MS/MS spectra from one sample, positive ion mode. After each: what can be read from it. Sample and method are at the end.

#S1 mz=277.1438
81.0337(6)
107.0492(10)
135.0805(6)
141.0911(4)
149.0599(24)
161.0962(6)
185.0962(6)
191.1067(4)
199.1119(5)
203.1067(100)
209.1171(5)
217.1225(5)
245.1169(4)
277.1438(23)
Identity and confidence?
Ion formula C16H21O4+; adduct and structure open. Confidence 1.00. Retention 542 s.
Peaks: 277.1438 = precursor; 245.1169 = C15H17O3+ (CH4O lost); 217.1225 = C14H17O2+ (C2H4O2 lost); 209.1171 = C12H17O3+ (C4H4O lost); 203.1067 = C13H15O2+ (C3H6O2 lost); 199.1119 = C14H15O+ (C2H6O3 lost); 191.1067 = C12H15O2+ (C4H6O2 lost); 185.0962 = C13H13O+ (C3H8O3 lost); 161.0962 = C11H13O+; 149.0599 = C9H9O2+; 141.0911 = C8H13O2+; 135.0805 = C9H11O+; 107.0492 = C7H7O+; 81.0337 = C5H5O+

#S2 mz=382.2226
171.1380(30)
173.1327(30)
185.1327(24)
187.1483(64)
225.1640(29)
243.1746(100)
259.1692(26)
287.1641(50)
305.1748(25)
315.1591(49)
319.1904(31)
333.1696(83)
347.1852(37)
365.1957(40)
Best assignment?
Ion C20H32NO6+, likely [M+NH4]+ of C20H28O6; structure open. Confidence 0.99. Retention 542 s.
Peaks: 365.1957 = C20H29O6+ (NH3 lost); 347.1852 = C20H27O5+ (H2O + NH3 lost); 333.1696 = C19H25O5+ (CH7NO lost); 319.1904 = C19H27O4+ (CH5NO2 lost); 315.1591 = C19H23O4+ (CH9NO2 lost); 305.1748 = C18H25O4+ (C2H7NO2 lost); 287.1641 = C18H23O3+ (C2H9NO3 lost); 259.1692 = C17H23O2+; 243.1746 = C17H23O+; 225.1640 = C17H21+; 187.1483 = C14H19+; 185.1327 = C14H17+; 173.1327 = C13H17+; 171.1380 = C10H19O2+

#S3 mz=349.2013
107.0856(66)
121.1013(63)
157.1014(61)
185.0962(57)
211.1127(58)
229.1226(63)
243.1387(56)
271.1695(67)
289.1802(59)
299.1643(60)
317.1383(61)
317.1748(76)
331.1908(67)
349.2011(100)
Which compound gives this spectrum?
Ion formula C20H29O5+; adduct and structure open. Confidence 1.00. Retention 543 s.
Peaks: 349.2011 = precursor; 331.1908 = C20H27O4+ (H2O lost); 317.1748 = C19H25O4+ (CH4O lost); 299.1643 = C19H23O3+ (CH6O2 lost); 289.1802 = C18H25O3+ (C2H4O2 lost); 271.1695 = C18H23O2+ (C2H6O3 lost); 243.1387 = C16H19O2+; 229.1226 = C15H17O2+; 185.0962 = C13H13O+; 157.1014 = C12H13+; 121.1013 = C9H13+; 107.0856 = C8H11+

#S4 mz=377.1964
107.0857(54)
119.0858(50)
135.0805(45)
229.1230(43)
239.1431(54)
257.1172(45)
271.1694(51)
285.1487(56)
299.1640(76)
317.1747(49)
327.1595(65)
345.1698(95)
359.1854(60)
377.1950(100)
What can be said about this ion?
Ion formula C21H29O6+; adduct and structure open. Likely class: Prenol lipids. Confidence 1.00. Retention 543 s.
Peaks: 377.1950 = precursor; 359.1854 = C21H27O5+ (H2O lost); 345.1698 = C20H25O5+ (CH4O lost); 327.1595 = C20H23O4+ (CH6O2 lost); 317.1747 = C19H25O4+ (C2H4O2 lost); 299.1640 = C19H23O3+ (C2H6O3 lost); 285.1487 = C18H21O3+ (C3H8O3 lost); 271.1694 = C18H23O2+; 257.1172 = C16H17O3+; 239.1431 = C17H19O+; 229.1230 = C15H17O2+; 135.0805 = C9H11O+; 119.0858 = C9H11+; 107.0857 = C8H11+

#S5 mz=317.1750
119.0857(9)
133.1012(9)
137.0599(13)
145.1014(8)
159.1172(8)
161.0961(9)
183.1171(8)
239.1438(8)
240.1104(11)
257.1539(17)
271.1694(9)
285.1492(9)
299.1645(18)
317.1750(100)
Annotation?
Ion formula C19H25O4+; adduct and structure open. Confidence 1.00. Retention 544 s.
Peaks: 317.1750 = precursor; 299.1645 = C19H23O3+ (H2O lost); 285.1492 = C18H21O3+ (CH4O lost); 271.1694 = C18H23O2+ (CH2O2 lost); 257.1539 = C17H21O2+ (C2H4O2 lost); 239.1438 = C17H19O+ (C2H6O3 lost); 183.1171 = C14H15+; 161.0961 = C11H13O+; 159.1172 = C12H15+; 145.1014 = C11H13+; 137.0599 = C8H9O2+; 133.1012 = C10H13+; 119.0857 = C9H11+

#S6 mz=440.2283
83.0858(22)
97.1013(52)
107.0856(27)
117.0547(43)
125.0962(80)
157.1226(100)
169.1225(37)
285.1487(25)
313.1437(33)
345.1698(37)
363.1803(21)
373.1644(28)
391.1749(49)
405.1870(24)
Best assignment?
Ion C22H34NO8+, likely [M+NH4]+ of C22H30O8; structure open. Confidence 0.97. Retention 546 s.
Peaks: 391.1749 = C21H27O7+ (CH7NO lost); 373.1644 = C21H25O6+ (CH9NO2 lost); 363.1803 = C20H27O6+ (C2H7NO2 lost); 345.1698 = C20H25O5+ (C2H9NO3 lost); 313.1437 = C19H21O4+; 169.1225 = C10H17O2+; 157.1226 = C9H17O2+; 125.0962 = C8H13O+; 117.0547 = C5H9O3+; 107.0856 = C8H11+; 97.1013 = C7H13+; 83.0858 = C6H11+

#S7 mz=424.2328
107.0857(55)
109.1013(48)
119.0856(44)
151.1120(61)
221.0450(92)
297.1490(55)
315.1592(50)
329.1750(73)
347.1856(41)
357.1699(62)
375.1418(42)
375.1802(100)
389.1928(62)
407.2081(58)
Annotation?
Ion C22H34NO7+, likely [M+NH4]+ of C22H30O7; structure open. Confidence 0.95. Retention 550 s.
Peaks: 407.2081 = C22H31O7+ (NH3 lost); 375.1802 = C21H27O6+ (CH7NO lost); 357.1699 = C21H25O5+ (CH9NO2 lost); 347.1856 = C20H27O5+ (C2H7NO2 lost); 329.1750 = C20H25O4+ (C2H9NO3 lost); 315.1592 = C19H23O4+; 297.1490 = C19H21O3+; 221.0450 = C11H9O5+; 151.1120 = C10H15O+; 119.0856 = C9H11+; 109.1013 = C8H13+; 107.0857 = C8H11+

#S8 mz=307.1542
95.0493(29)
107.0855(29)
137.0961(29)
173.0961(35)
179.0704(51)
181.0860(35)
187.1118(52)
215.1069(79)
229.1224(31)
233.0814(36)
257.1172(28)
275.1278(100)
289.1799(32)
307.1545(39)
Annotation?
Ion formula C17H23O5+; adduct and structure open. Confidence 1.00. Retention 550 s.
Peaks: 307.1545 = precursor; 275.1278 = C16H19O4+ (CH4O lost); 257.1172 = C16H17O3+ (CH6O2 lost); 233.0814 = C13H13O4+ (C4H10O lost); 229.1224 = C15H17O2+ (C2H6O3 lost); 215.1069 = C14H15O2+ (C3H8O3 lost); 187.1118 = C13H15O+; 181.0860 = C10H13O3+; 179.0704 = C10H11O3+; 173.0961 = C12H13O+; 137.0961 = C9H13O+; 107.0855 = C8H11+; 95.0493 = C6H7O+

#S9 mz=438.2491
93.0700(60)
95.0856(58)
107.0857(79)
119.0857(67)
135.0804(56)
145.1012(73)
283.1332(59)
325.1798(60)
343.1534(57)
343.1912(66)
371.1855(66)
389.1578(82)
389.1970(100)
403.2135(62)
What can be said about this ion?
Ion C23H36NO7+, likely [M+NH4]+ of C23H32O7; structure open. Confidence 0.97. Retention 554 s.
Peaks: 403.2135 = C23H31O6+ (H2O + NH3 lost); 389.1970 = C22H29O6+ (CH7NO lost); 371.1855 = C22H27O5+ (CH9NO2 lost); 343.1912 = C21H27O4+ (C2H9NO3 lost); 343.1534 = C20H23O5+ (C3H13NO2 lost); 325.1798 = C21H25O3+; 145.1012 = C11H13+; 135.0804 = C9H11O+; 119.0857 = C9H11+; 107.0857 = C8H11+; 95.0856 = C7H11+; 93.0700 = C7H9+

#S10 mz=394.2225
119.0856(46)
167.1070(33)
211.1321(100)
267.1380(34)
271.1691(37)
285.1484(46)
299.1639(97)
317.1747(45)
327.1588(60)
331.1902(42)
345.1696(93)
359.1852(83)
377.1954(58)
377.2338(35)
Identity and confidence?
Ion C21H32NO6+, likely [M+NH4]+ of C21H28O6; structure open. Confidence 0.95. Retention 555 s.
Peaks: 377.1954 = C21H29O6+ (NH3 lost); 359.1852 = C21H27O5+ (H2O + NH3 lost); 345.1696 = C20H25O5+ (CH7NO lost); 331.1902 = C20H27O4+ (CH5NO2 lost); 327.1588 = C20H23O4+ (CH9NO2 lost); 317.1747 = C19H25O4+ (C2H7NO2 lost); 299.1639 = C19H23O3+ (C2H9NO3 lost); 285.1484 = C18H21O3+; 271.1691 = C18H23O2+; 267.1380 = C18H19O2+; 211.1321 = C12H19O3+; 167.1070 = C10H15O2+; 119.0856 = C9H11+

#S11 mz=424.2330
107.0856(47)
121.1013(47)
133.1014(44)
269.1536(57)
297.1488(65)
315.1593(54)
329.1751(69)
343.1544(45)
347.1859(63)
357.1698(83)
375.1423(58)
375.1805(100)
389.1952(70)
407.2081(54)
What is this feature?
Ion C22H34NO7+, likely [M+NH4]+ of C22H30O7; structure open. Confidence 0.96. Retention 556 s.
Peaks: 407.2081 = C22H31O7+ (NH3 lost); 389.1952 = C22H29O6+ (H2O + NH3 lost); 375.1805 = C21H27O6+ (CH7NO lost); 357.1698 = C21H25O5+ (CH9NO2 lost); 347.1859 = C20H27O5+ (C2H7NO2 lost); 343.1544 = C20H23O5+ (C2H11NO2 lost); 329.1751 = C20H25O4+ (C2H9NO3 lost); 315.1593 = C19H23O4+; 297.1488 = C19H21O3+; 133.1014 = C10H13+; 121.1013 = C9H13+; 107.0856 = C8H11+

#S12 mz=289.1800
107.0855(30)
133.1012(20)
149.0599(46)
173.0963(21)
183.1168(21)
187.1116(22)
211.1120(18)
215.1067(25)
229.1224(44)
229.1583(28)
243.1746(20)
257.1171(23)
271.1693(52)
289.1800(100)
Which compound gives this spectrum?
Ion formula C18H25O3+; adduct and structure open. Confidence 0.99. Retention 556 s.
Peaks: 289.1800 = precursor; 271.1693 = C18H23O2+ (H2O lost); 243.1746 = C17H23O+ (CH2O2 lost); 229.1583 = C16H21O+ (C2H4O2 lost); 229.1224 = C15H17O2+ (C3H8O lost); 215.1067 = C14H15O2+ (C4H10O lost); 211.1120 = C15H15O+ (C3H10O2 lost); 187.1116 = C13H15O+; 183.1168 = C14H15+; 173.0963 = C12H13O+; 149.0599 = C9H9O2+; 133.1012 = C10H13+; 107.0855 = C8H11+

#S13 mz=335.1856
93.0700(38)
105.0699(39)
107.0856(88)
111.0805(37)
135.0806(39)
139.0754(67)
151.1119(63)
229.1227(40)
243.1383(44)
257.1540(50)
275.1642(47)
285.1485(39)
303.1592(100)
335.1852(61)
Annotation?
Ion formula C19H27O5+; adduct and structure open. Confidence 1.00. Retention 557 s.
Peaks: 335.1852 = precursor; 303.1592 = C18H23O4+ (CH4O lost); 285.1485 = C18H21O3+ (CH6O2 lost); 275.1642 = C17H23O3+ (C2H4O2 lost); 257.1540 = C17H21O2+ (C2H6O3 lost); 243.1383 = C16H19O2+ (C3H8O3 lost); 229.1227 = C15H17O2+; 151.1119 = C10H15O+; 139.0754 = C8H11O2+; 135.0806 = C9H11O+; 111.0805 = C7H11O+; 107.0856 = C8H11+; 105.0699 = C8H9+; 93.0700 = C7H9+

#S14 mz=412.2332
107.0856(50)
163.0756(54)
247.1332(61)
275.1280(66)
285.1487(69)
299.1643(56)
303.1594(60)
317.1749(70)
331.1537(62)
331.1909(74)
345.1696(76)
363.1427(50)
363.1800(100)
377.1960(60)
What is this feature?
Ion C21H34NO7+, likely [M+NH4]+ of C21H30O7; structure open. Confidence 0.95. Retention 557 s.
Peaks: 377.1960 = C21H29O6+ (H2O + NH3 lost); 363.1800 = C20H27O6+ (CH7NO lost); 345.1696 = C20H25O5+ (CH9NO2 lost); 331.1909 = C20H27O4+ (CH7NO3 lost); 331.1537 = C19H23O5+ (C2H11NO2 lost); 317.1749 = C19H25O4+ (C2H9NO3 lost); 303.1594 = C18H23O4+; 299.1643 = C19H23O3+; 285.1487 = C18H21O3+; 247.1332 = C15H19O3+; 163.0756 = C10H11O2+; 107.0856 = C8H11+

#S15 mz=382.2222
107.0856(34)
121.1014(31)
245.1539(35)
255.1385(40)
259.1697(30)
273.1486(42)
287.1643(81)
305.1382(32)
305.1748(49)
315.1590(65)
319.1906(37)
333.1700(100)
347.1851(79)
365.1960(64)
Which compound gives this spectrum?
Ion C20H32NO6+, likely [M+NH4]+ of C20H28O6; structure open. Confidence 0.98. Retention 559 s.
Peaks: 365.1960 = C20H29O6+ (NH3 lost); 347.1851 = C20H27O5+ (H2O + NH3 lost); 333.1700 = C19H25O5+ (CH7NO lost); 319.1906 = C19H27O4+ (CH5NO2 lost); 315.1590 = C19H23O4+ (CH9NO2 lost); 305.1748 = C18H25O4+ (C2H7NO2 lost); 305.1382 = C17H21O5+ (C3H11NO lost); 287.1643 = C18H23O3+ (C2H9NO3 lost); 273.1486 = C17H21O3+; 259.1697 = C17H23O2+; 255.1385 = C17H19O2+; 245.1539 = C16H21O2+; 121.1014 = C9H13+; 107.0856 = C8H11+

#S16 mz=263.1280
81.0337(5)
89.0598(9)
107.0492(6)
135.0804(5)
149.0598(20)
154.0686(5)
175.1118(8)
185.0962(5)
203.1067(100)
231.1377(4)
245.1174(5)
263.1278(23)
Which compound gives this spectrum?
Ion formula C15H19O4+; adduct and structure open. Confidence 1.00. Retention 563 s.
Peaks: 263.1278 = precursor; 245.1174 = C15H17O3+ (H2O lost); 203.1067 = C13H15O2+ (C2H4O2 lost); 185.0962 = C13H13O+ (C2H6O3 lost); 175.1118 = C12H15O+ (C3H4O3 lost); 149.0598 = C9H9O2+; 135.0804 = C9H11O+; 107.0492 = C7H7O+; 81.0337 = C5H5O+

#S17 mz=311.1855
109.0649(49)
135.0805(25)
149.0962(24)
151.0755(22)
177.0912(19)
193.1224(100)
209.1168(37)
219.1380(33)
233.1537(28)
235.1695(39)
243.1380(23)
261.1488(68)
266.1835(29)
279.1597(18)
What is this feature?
Ion formula C17H27O5+; adduct and structure open. Confidence 1.00. Retention 564 s.
Peaks: 279.1597 = C16H23O4+ (CH4O lost); 261.1488 = C16H21O3+ (CH6O2 lost); 243.1380 = C16H19O2+ (CH8O3 lost); 235.1695 = C15H23O2+ (C2H4O3 lost); 233.1537 = C15H21O2+ (C2H6O3 lost); 219.1380 = C14H19O2+ (C3H8O3 lost); 209.1168 = C12H17O3+; 193.1224 = C12H17O2+; 177.0912 = C11H13O2+; 151.0755 = C9H11O2+; 149.0962 = C10H13O+; 135.0805 = C9H11O+; 109.0649 = C7H9O+

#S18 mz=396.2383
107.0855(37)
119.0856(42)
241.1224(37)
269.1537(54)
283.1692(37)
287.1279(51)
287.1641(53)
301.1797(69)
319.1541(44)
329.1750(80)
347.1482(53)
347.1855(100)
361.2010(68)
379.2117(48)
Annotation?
Ion C21H34NO6+, likely [M+NH4]+ of C21H30O6; structure open. Confidence 0.97. Retention 568 s.
Peaks: 379.2117 = C21H31O6+ (NH3 lost); 361.2010 = C21H29O5+ (H2O + NH3 lost); 347.1855 = C20H27O5+ (CH7NO lost); 329.1750 = C20H25O4+ (CH9NO2 lost); 319.1541 = C18H23O5+ (C3H11NO lost); 301.1797 = C19H25O3+ (C2H9NO3 lost); 287.1641 = C18H23O3+; 283.1692 = C19H23O2+; 269.1537 = C18H21O2+; 119.0856 = C9H11+; 107.0855 = C8H11+

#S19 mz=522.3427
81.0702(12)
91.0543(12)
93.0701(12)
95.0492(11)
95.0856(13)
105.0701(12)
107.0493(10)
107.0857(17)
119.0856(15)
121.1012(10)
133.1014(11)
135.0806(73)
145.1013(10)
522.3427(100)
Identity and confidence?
Ion formula C29H48NO7+; adduct and structure open. Confidence 0.98. Retention 570 s.
Peaks: 522.3427 = precursor; 145.1013 = C11H13+; 135.0806 = C9H11O+; 133.1014 = C10H13+; 121.1012 = C9H13+; 119.0856 = C9H11+; 107.0857 = C8H11+; 107.0493 = C7H7O+; 105.0701 = C8H9+; 95.0856 = C7H11+; 95.0492 = C6H7O+; 93.0701 = C7H9+; 91.0543 = C7H7+; 81.0702 = C6H9+

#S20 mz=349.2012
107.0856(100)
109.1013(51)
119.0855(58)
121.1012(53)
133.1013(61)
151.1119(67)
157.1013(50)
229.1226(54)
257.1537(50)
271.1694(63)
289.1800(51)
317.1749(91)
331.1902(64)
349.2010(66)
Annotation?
Ion formula C20H29O5+; adduct and structure open. Confidence 1.00. Retention 577 s.
Peaks: 349.2010 = precursor; 331.1902 = C20H27O4+ (H2O lost); 317.1749 = C19H25O4+ (CH4O lost); 289.1800 = C18H25O3+ (C2H4O2 lost); 271.1694 = C18H23O2+ (C2H6O3 lost); 257.1537 = C17H21O2+ (C3H8O3 lost); 229.1226 = C15H17O2+; 157.1013 = C12H13+; 151.1119 = C10H15O+; 133.1013 = C10H13+; 121.1012 = C9H13+; 119.0855 = C9H11+; 109.1013 = C8H13+; 107.0856 = C8H11+

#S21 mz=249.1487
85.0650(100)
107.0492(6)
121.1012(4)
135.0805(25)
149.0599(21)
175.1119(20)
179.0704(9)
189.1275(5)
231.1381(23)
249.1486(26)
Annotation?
Ion formula C15H21O3+; adduct and structure open. Confidence 1.00. Retention 579 s.
Peaks: 249.1486 = precursor; 231.1381 = C15H19O2+ (H2O lost); 189.1275 = C13H17O+ (C2H4O2 lost); 179.0704 = C10H11O3+ (C5H10 lost); 175.1119 = C12H15O+ (C3H6O2 lost); 149.0599 = C9H9O2+; 135.0805 = C9H11O+; 121.1012 = C9H13+; 107.0492 = C7H7O+; 85.0650 = C5H9O+

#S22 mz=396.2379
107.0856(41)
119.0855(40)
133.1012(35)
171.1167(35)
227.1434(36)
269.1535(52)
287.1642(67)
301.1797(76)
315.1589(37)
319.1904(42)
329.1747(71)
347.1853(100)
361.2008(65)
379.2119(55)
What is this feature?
Ion C21H34NO6+, likely [M+NH4]+ of C21H30O6; structure open. Confidence 0.98. Retention 580 s.
Peaks: 379.2119 = C21H31O6+ (NH3 lost); 361.2008 = C21H29O5+ (H2O + NH3 lost); 347.1853 = C20H27O5+ (CH7NO lost); 329.1747 = C20H25O4+ (CH9NO2 lost); 319.1904 = C19H27O4+ (C2H7NO2 lost); 315.1589 = C19H23O4+ (C2H11NO2 lost); 301.1797 = C19H25O3+ (C2H9NO3 lost); 287.1642 = C18H23O3+; 269.1535 = C18H21O2+; 171.1167 = C13H15+; 133.1012 = C10H13+; 119.0855 = C9H11+; 107.0856 = C8H11+

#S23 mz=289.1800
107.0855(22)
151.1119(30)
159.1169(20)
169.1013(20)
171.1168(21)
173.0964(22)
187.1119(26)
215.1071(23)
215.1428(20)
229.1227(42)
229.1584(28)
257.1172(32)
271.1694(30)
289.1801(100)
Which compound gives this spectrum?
Ion formula C18H25O3+; adduct and structure open. Confidence 0.97. Retention 582 s.
Structure candidates, most likely first: CCC1=C(C)C(O)(C=CC(C)=CC(=O)OC)C(C)(C)CC1=O as [M+H-H2O]+ (0.06); CCC=CCC1=C(C=CC(O)CCCCC(=O)O)CCC1=O as [M+H-H2O]+ (0.04); C=CC1CC=C(CC)C(C(=O)OC)C2CC(=O)C=CCC12 as [M+H]+ (0.03); something else (0.87)
Peaks: 289.1801 = precursor; 271.1694 = C18H23O2+ (H2O lost); 229.1584 = C16H21O+ (C2H4O2 lost); 229.1227 = C15H17O2+ (C3H8O lost); 215.1428 = C15H19O+ (C3H6O2 lost); 215.1071 = C14H15O2+ (C4H10O lost); 187.1119 = C13H15O+; 173.0964 = C12H13O+; 171.1168 = C13H15+; 169.1013 = C13H13+; 159.1169 = C12H15+; 151.1119 = C10H15O+; 107.0855 = C8H11+

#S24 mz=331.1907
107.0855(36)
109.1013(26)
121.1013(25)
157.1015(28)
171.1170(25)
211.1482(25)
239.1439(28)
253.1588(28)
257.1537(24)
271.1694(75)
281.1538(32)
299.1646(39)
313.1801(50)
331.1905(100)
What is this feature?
Ion formula C20H27O4+; adduct and structure open. Confidence 1.00. Retention 582 s.
Peaks: 331.1905 = precursor; 313.1801 = C20H25O3+ (H2O lost); 299.1646 = C19H23O3+ (CH4O lost); 281.1538 = C19H21O2+ (CH6O2 lost); 271.1694 = C18H23O2+ (C2H4O2 lost); 257.1537 = C17H21O2+ (C3H6O2 lost); 253.1588 = C18H21O+ (C2H6O3 lost); 239.1439 = C17H19O+ (C3H8O3 lost); 211.1482 = C16H19+; 171.1170 = C13H15+; 157.1015 = C12H13+; 121.1013 = C9H13+; 109.1013 = C8H13+; 107.0855 = C8H11+

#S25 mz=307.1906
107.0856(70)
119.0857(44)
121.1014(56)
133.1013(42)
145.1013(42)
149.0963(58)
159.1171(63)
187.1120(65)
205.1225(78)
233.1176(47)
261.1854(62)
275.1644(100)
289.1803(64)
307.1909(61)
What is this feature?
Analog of Damsin (C=C1C(=O)OC2C1CCC(C)C1CCC(=O)C12C); mass difference +58.0419, +C3H6O. So [M+H]+ of C18H26O4. The link is tentative. Retention 585 s.
Peaks: 307.1909 = precursor; 289.1803 = C18H25O3+ (H2O lost); 261.1854 = C17H25O2+ (CH2O2 lost); 233.1176 = C14H17O3+ (C4H10O lost); 205.1225 = C13H17O2+; 187.1120 = C13H15O+; 159.1171 = C12H15+; 149.0963 = C10H13O+; 145.1013 = C11H13+; 133.1013 = C10H13+; 121.1014 = C9H13+; 119.0857 = C9H11+; 107.0856 = C8H11+

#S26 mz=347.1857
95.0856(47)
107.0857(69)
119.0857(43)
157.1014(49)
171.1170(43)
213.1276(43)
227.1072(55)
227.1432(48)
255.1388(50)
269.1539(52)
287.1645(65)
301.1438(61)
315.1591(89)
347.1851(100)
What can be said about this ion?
Ion formula C20H27O5+; adduct and structure open. Confidence 1.00. Retention 586 s.
Peaks: 347.1851 = precursor; 315.1591 = C19H23O4+ (CH4O lost); 301.1438 = C18H21O4+ (C2H6O lost); 287.1645 = C18H23O3+ (C2H4O2 lost); 269.1539 = C18H21O2+ (C2H6O3 lost); 255.1388 = C17H19O2+ (C3H8O3 lost); 227.1432 = C16H19O+; 227.1072 = C15H15O2+; 213.1276 = C15H17O+; 171.1170 = C13H15+; 157.1014 = C12H13+; 119.0857 = C9H11+; 107.0857 = C8H11+; 95.0856 = C7H11+

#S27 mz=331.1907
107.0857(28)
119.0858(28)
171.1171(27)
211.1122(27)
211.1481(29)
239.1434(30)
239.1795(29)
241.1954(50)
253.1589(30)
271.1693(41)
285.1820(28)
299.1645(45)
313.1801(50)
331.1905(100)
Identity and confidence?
Ion formula C20H27O4+; adduct and structure open. Confidence 1.00. Retention 588 s.
Peaks: 331.1905 = precursor; 313.1801 = C20H25O3+ (H2O lost); 299.1645 = C19H23O3+ (CH4O lost); 271.1693 = C18H23O2+ (C2H4O2 lost); 253.1589 = C18H21O+ (C2H6O3 lost); 241.1954 = C18H25+ (C2H2O4 lost); 239.1795 = C18H23+ (C2H4O4 lost); 239.1434 = C17H19O+ (C3H8O3 lost); 211.1481 = C16H19+; 211.1122 = C15H15O+; 171.1171 = C13H15+; 119.0858 = C9H11+; 107.0857 = C8H11+

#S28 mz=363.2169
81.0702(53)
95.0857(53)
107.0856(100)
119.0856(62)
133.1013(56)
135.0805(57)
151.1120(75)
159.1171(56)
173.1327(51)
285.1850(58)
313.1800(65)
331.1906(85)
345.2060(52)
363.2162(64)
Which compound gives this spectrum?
Ion C21H31O5+, likely [M+H]+ of C21H30O5; structure open. Confidence 0.95. Retention 591 s.
Peaks: 363.2162 = precursor; 345.2060 = C21H29O4+ (H2O lost); 331.1906 = C20H27O4+ (CH4O lost); 313.1800 = C20H25O3+ (CH6O2 lost); 285.1850 = C19H25O2+ (C2H6O3 lost); 173.1327 = C13H17+; 159.1171 = C12H15+; 151.1120 = C10H15O+; 135.0805 = C9H11O+; 133.1013 = C10H13+; 119.0856 = C9H11+; 107.0856 = C8H11+; 95.0857 = C7H11+; 81.0702 = C6H9+

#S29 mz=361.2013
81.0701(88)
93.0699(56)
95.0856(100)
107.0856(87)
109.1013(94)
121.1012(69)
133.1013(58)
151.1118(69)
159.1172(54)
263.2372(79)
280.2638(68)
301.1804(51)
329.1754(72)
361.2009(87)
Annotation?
Ion formula C21H29O5+; adduct and structure open. Confidence 1.00. Retention 591 s.
Peaks: 361.2009 = precursor; 329.1754 = C20H25O4+ (CH4O lost); 301.1804 = C19H25O3+ (C2H4O2 lost); 159.1172 = C12H15+; 151.1118 = C10H15O+; 133.1013 = C10H13+; 121.1012 = C9H13+; 109.1013 = C8H13+; 107.0856 = C8H11+; 95.0856 = C7H11+; 93.0699 = C7H9+; 81.0701 = C6H9+

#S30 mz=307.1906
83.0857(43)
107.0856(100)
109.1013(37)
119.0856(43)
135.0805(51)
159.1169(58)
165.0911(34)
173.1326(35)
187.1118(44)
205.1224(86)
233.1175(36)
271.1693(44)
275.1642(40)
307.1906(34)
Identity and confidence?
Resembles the [M+H]+ spectrum of Damsin (C=C1C(=O)OC2C1CCC(C)C1CCC(=O)C12C, m/z 249.1485); the precursor differs by +C3H6O. So [M+H]+ of C18H26O4. The formula is firmer than the structure. Retention 596 s.
Peaks: 307.1906 = precursor; 271.1693 = C18H23O2+ (2 H2O lost); 233.1175 = C14H17O3+ (C4H10O lost); 205.1224 = C13H17O2+; 187.1118 = C13H15O+; 159.1169 = C12H15+; 135.0805 = C9H11O+; 119.0856 = C9H11+; 107.0856 = C8H11+

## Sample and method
Source given for the study: Ocean Environmental Samples
Instrument: Q Exactive
Sample metadata: method: Q Exactive
Dataset: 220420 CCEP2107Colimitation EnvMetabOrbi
Tags: Ocean
